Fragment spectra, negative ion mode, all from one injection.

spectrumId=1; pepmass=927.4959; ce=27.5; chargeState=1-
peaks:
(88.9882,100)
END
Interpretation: The ion is C47H75O18-. Estimated probability 1.00.
Assigned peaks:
- 88.9882 = C2HO4-

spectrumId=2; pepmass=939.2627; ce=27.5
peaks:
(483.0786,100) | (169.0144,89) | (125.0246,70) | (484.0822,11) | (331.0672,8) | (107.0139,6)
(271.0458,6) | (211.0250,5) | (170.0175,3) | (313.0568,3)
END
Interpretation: Unknown.

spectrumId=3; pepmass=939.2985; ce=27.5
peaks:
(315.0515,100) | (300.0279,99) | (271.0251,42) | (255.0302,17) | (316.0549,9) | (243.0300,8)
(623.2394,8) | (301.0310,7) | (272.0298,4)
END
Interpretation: Not annotated.

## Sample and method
Organism listed for the study: Persicaria chinensis
Instrument: Q Exactive
Title: Reference metabolome of Persicaria chinensis, several tissues, redundant spectra removed
